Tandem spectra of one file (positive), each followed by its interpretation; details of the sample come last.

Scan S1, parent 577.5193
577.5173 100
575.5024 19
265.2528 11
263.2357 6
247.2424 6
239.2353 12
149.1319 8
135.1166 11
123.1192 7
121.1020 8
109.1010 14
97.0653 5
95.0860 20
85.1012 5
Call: Composition C37H69O4+; not identified further. Retention time: 10.4 min.
Peaks:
  m/z 577.5173 C37H69O4+ (precursor)
  m/z 265.2528 C18H33O+
  m/z 247.2424 C18H31+
  m/z 149.1319 C11H17+
  m/z 135.1166 C10H15+
  m/z 121.1020 C9H13+
  m/z 109.1010 C8H13+
  m/z 97.0653 C6H9O+
  m/z 95.0860 C7H11+
  m/z 85.1012 C6H13+

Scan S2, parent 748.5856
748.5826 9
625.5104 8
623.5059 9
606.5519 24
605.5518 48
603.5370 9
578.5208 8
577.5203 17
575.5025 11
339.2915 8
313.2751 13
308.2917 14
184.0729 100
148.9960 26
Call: [M+H]+ of PC 33:0, C41H82NO8P (rule-based lipid annotation). Retention time: 10.3 min.
Peaks:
  m/z 748.5826 C41H83NO8P+ (precursor)
  m/z 605.5518 C39H73O4+ (loss of C2H10NO4P)
  m/z 577.5203 C37H69O4+ (loss of C4H14NO4P)

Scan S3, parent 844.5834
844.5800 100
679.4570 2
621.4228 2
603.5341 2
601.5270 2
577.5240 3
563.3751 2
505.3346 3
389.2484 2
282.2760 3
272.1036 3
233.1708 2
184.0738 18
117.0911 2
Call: Composition C47H84NNaO8P+; not identified further. Another ion of the same compound would help confirm this. Retention time: 10.5 min.
Peaks:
  m/z 844.5800 C47H84NNaO8P+ (precursor)
  m/z 679.4570 C38H66NO7P+•
  m/z 603.5341 C39H71O4+
  m/z 389.2484 C27H33O2+
  m/z 117.0911 C6H13O2+

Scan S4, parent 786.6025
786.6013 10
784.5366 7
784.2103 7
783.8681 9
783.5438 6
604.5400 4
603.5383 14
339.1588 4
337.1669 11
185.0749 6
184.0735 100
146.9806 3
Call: Composition C44H85NO8P+; not identified further. Retention time: 11.5 min.
Peaks:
  m/z 786.6013 C44H85NO8P+ (precursor)
  m/z 603.5383 C42H69NO+•

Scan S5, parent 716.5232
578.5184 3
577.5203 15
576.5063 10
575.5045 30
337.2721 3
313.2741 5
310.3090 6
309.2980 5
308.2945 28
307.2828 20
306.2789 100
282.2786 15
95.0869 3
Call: Fragments are those of a phosphatidylethanolamine. Mass fits PE 34:2, C39H74NO8P, as [M+H]+. Only the total of carbons and double bonds is known. Retention time: 10.2 min.
Peaks:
  m/z 577.5203 C37H69O4+ (loss of C2H6NO4P)
  m/z 575.5045 C37H67O4+ (loss of C2H8NO4P)
  m/z 313.2741 C19H37O3+
  m/z 308.2945 C20H38NO+
  m/z 306.2789 C20H36NO+
  m/z 282.2786 C18H36NO+

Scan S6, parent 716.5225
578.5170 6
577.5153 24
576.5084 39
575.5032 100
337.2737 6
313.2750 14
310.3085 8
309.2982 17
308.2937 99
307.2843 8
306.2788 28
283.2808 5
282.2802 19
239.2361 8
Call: Lipid: PE 34:2 (C39H74NO8P, [M+H]+). Retention time: 9.7 min.
Peaks:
  m/z 575.5032 C37H67O4+ (loss of C2H8NO4P)
  m/z 337.2737 C21H37O3+
  m/z 308.2937 C20H38NO+
  m/z 306.2788 C20H36NO+
  m/z 239.2361 C16H31O+

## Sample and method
Source given for the study: food metagenome
Acquired on: maXis
Method: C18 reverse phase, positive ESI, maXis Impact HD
Material: food
Extract: ethanol-water
Title: GFOP - Food - Plate1-26;28
Repository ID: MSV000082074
